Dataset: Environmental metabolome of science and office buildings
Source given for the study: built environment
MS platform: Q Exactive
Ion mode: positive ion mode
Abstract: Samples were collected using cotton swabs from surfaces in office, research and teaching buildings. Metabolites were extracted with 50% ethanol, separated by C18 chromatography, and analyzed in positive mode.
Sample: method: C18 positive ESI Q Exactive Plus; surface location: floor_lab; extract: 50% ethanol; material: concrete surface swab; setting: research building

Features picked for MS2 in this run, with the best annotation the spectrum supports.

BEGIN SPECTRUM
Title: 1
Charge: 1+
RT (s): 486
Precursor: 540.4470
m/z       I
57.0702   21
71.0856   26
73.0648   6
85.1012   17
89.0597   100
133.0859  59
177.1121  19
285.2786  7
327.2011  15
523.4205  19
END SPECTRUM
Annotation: C28H62NO8+; most likely C28H58O8 as [M+NH4]+. No structure assigned. Likely class: Organooxygen compounds. (p = 0.97).
Structure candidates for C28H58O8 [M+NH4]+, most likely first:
- CCCCCCCCCCCCCCOCCOCCOCCOCCOCCOCCOCCO 48%
- not listed 52%

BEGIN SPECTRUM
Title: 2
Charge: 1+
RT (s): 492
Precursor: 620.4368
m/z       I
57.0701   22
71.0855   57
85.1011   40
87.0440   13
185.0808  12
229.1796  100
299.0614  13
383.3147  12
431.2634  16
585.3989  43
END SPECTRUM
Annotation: C32H62NO10+; most likely C32H58O10 as [M+NH4]+. No structure assigned. (p = 0.99)

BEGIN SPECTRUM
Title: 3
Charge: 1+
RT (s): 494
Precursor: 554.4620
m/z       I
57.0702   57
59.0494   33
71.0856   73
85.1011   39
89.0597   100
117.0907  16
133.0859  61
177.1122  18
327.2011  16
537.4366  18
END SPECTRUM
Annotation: The ion is C29H64NO8+. (p = 1.00)

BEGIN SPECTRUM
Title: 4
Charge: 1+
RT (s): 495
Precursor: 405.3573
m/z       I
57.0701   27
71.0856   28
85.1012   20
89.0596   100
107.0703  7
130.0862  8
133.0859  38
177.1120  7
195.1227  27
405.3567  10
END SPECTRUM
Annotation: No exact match. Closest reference: 3,6,9,12-Tetraoxatetracosan-1-ol, CCCCCCCCCCCCOCCOCCOCCOCCO ([M+H]+ 363.3105), shifted by +42.0470 (+C3H6). Likely C23H48O5, observed as [M+H]+. Suggests C3H6 more (longer chain). The formula is firmer than the structure.

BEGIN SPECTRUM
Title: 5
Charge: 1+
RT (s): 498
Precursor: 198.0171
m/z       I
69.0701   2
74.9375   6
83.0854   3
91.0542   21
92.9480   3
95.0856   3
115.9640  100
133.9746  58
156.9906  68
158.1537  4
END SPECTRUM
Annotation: No annotation.

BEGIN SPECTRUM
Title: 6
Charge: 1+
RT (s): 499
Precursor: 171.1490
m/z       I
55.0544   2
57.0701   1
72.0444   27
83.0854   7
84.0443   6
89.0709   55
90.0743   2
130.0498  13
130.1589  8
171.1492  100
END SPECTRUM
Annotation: C9H19N2O+; most likely C9H18N2O as [M+H]+. No structure assigned. (p = 0.92).
Structure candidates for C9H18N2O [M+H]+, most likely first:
- 3-Cyclohexyl-1,1-dimethylurea, CN(C)C(=O)NC1CCCCC1 14%
- not listed 86%

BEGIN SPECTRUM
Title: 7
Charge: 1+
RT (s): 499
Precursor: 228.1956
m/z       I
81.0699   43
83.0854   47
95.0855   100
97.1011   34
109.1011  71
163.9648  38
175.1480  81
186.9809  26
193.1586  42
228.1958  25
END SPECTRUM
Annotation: The ion is C13H26NO2+. (p = 1.00)

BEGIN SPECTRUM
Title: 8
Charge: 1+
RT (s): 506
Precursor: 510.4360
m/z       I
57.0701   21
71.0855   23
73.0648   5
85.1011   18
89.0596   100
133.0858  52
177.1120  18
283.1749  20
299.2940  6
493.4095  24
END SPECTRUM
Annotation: C27H60NO7+; most likely C27H56O7 as [M+NH4]+. No structure assigned. (p = 0.98).
Structure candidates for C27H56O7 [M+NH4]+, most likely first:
- CCCCCCCCCCCCCCCOCCOCCOCCOCCOCCOCCO 50%
- not listed 50%

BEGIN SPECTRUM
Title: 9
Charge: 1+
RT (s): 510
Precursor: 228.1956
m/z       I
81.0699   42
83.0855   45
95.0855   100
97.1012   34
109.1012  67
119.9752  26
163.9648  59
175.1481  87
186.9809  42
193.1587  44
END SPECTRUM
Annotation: The ion is C13H26NO2+. (p = 0.99)

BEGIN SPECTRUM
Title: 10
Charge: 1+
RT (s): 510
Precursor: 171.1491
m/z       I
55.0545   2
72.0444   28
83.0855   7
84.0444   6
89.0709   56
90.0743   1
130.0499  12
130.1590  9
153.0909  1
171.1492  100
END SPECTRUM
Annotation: C9H19N2O+; most likely C9H18N2O as [M+H]+. No structure assigned. (p = 0.92).
Structure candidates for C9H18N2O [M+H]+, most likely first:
- 3-Cyclohexyl-1,1-dimethylurea, CN(C)C(=O)NC1CCCCC1 14%
- not listed 86%

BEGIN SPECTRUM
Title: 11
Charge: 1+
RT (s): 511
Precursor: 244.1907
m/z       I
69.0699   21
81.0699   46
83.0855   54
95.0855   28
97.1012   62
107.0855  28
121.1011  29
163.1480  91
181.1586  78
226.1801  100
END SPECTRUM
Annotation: The ion is C13H26NO3+. (p = 1.00)

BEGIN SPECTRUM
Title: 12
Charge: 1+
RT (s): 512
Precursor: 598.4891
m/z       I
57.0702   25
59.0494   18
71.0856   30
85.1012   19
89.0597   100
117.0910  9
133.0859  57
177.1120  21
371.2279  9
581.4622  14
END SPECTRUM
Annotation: The ion is C31H68NO9+. (p = 1.00)

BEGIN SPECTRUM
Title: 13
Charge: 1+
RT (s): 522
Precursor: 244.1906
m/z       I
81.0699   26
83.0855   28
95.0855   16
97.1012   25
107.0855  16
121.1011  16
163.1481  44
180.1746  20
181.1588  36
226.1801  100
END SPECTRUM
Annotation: C13H26NO3+; most likely C13H25NO3 as [M+H]+. No structure assigned. (p = 0.83).
Structure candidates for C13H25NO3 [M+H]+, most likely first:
- 13-amino-13-oxotridecanoic acid, NC(=O)CCCCCCCCCCCC(=O)O (in silico) 14%
- not listed 86%

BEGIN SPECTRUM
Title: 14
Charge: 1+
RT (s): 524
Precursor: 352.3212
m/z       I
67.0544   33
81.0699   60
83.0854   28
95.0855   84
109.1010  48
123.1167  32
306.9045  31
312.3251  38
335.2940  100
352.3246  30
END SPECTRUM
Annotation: The ion is C22H42NO2+. (p = 1.00)

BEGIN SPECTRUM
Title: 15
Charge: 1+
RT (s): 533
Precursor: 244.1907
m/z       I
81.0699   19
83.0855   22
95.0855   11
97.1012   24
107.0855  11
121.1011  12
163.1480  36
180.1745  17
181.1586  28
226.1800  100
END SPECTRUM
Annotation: C13H26NO3+; most likely C13H25NO3 as [M+H]+. No structure assigned. (p = 0.93).
Structure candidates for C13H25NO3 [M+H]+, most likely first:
- 12-formamidododecanoic acid, O=CNCCCCCCCCCCCC(=O)O 16%
- N-Undecanoylglycine, CCCCCCCCCCC(=O)NCC(=O)O 9%
- 13-amino-13-oxotridecanoic acid, NC(=O)CCCCCCCCCCCC(=O)O (in silico) 3%
- not listed 72%

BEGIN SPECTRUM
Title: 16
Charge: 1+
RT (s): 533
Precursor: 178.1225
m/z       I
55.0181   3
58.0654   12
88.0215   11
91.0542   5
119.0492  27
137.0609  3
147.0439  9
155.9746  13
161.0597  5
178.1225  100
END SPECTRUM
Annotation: The ion is C11H16NO+. (p = 1.00).
Structure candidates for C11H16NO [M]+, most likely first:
- trimethyl(phenacyl)azanium, C[N+](C)(C)CC(=O)c1ccccc1 23%
- (3-formylphenyl)methyl-trimethylazanium, C[N+](C)(C)Cc1cccc(C=O)c1 18%
- (2-formylphenyl)methyl-trimethylazanium, C[N+](C)(C)Cc1ccccc1C=O 17%
- (4-formylphenyl)methyl-trimethylazanium, C[N+](C)(C)Cc1ccc(C=O)cc1 4%
- not listed 38%

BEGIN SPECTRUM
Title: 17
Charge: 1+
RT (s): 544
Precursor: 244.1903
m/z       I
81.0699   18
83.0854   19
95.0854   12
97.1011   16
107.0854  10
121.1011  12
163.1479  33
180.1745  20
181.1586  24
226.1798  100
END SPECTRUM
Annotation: C13H26NO3+; most likely C13H25NO3 as [M+H]+. No structure assigned. (p = 0.97).
Structure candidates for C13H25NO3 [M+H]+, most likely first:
- 13-amino-13-oxotridecanoic acid, NC(=O)CCCCCCCCCCCC(=O)O (in silico) 21%
- not listed 79%

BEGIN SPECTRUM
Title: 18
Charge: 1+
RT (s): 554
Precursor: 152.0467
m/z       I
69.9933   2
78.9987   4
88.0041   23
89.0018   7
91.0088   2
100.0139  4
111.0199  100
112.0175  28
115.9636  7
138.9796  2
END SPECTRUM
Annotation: Unassigned.

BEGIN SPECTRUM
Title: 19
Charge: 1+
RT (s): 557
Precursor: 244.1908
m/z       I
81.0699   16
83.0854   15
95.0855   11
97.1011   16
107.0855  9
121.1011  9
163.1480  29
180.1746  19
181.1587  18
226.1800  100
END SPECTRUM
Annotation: C13H26NO3+; most likely C13H25NO3 as [M+H]+. No structure assigned. (p = 0.97).
Structure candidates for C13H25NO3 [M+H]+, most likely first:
- 13-amino-13-oxotridecanoic acid, NC(=O)CCCCCCCCCCCC(=O)O (in silico) 21%
- not listed 79%

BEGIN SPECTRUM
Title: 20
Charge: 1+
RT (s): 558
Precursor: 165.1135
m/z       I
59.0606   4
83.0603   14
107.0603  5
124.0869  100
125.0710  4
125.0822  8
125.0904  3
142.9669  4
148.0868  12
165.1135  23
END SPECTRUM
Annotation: The ion is C8H13N4+. (p = 1.00)

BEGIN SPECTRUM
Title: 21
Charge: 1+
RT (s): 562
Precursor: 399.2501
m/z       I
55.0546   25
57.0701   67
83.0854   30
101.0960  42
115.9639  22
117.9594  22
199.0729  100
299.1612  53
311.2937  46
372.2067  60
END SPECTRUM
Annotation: [M+H]+ of C18H39O7P: Tri(butoxyethyl)phosphate, CCCCOCCOP(=O)(OCCOCCCC)OCCOCCCC. (p = 0.91).
Structure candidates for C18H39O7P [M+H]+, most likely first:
- Tri(butoxyethyl)phosphate, CCCCOCCOP(=O)(OCCOCCCC)OCCOCCCC 91%
- not listed 9%

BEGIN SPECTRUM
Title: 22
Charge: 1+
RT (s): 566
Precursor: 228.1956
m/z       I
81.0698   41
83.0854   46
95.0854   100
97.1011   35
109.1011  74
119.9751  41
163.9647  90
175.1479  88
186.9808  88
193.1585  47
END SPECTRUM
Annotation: The ion is C13H26NO2+. (p = 0.99)

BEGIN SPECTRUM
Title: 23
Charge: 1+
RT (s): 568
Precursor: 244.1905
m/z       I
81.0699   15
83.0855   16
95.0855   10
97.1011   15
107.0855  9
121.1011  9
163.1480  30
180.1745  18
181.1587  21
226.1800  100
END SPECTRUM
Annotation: C13H26NO3+; most likely C13H25NO3 as [M+H]+. No structure assigned. (p = 0.97).
Structure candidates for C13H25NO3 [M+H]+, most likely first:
- 13-amino-13-oxotridecanoic acid, NC(=O)CCCCCCCCCCCC(=O)O (in silico) 21%
- not listed 79%

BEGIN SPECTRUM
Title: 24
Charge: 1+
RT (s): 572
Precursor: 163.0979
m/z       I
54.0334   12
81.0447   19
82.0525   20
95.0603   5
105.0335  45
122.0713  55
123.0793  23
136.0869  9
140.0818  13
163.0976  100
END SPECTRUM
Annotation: The ion is C8H11N4+. (p = 1.00)

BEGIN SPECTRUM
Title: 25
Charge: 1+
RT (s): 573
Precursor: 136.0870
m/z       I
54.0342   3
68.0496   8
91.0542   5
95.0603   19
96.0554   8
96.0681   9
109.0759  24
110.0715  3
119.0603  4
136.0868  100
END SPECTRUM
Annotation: The ion is C7H10N3+. (p = 1.00)

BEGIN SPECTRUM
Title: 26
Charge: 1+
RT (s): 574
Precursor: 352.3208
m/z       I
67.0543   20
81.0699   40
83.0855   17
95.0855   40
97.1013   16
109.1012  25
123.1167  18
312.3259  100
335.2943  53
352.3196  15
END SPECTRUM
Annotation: The ion is C22H42NO2+. (p = 0.98)

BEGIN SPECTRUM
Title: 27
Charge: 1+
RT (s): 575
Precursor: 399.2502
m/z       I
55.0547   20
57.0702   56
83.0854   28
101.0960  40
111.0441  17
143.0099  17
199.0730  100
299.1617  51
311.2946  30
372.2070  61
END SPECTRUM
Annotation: [M+H]+ of C18H39O7P: Tri(butoxyethyl)phosphate, CCCCOCCOP(=O)(OCCOCCCC)OCCOCCCC. (p = 0.92).
Structure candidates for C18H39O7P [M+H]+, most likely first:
- Tri(butoxyethyl)phosphate, CCCCOCCOP(=O)(OCCOCCCC)OCCOCCCC 92%
- not listed 8%

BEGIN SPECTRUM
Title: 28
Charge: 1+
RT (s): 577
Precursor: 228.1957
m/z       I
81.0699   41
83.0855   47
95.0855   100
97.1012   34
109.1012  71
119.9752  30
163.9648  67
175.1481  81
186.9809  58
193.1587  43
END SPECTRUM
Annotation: The ion is C13H26NO2+. (p = 0.99)

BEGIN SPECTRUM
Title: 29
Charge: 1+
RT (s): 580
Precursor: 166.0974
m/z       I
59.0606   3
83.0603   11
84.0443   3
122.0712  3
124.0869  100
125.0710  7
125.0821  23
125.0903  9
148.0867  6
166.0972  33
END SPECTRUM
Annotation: C8H12N3O+; most likely C8H11N3O as [M+H]+. No structure assigned. (p = 0.90).
Structure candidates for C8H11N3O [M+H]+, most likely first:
- N-(2,5-dimethylpyrimidin-4-yl)acetamide, CC(=O)Nc1nc(C)ncc1C (in silico) 9%
- CC(=O)Nc1cnc(C)nc1C (in silico) 4%
- CC(=O)Nc1nc(C)cnc1C (in silico) 4%
- not listed 83%

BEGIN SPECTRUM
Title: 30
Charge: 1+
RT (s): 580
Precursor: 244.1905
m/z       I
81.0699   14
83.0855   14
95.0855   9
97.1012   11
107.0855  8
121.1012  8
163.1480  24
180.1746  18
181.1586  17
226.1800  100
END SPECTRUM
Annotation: C13H26NO3+; most likely C13H25NO3 as [M+H]+. No structure assigned. Likely class: Fatty Acyls. (p = 0.97).
Structure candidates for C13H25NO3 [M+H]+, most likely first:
- 13-amino-13-oxotridecanoic acid, NC(=O)CCCCCCCCCCCC(=O)O (in silico) 21%
- not listed 79%
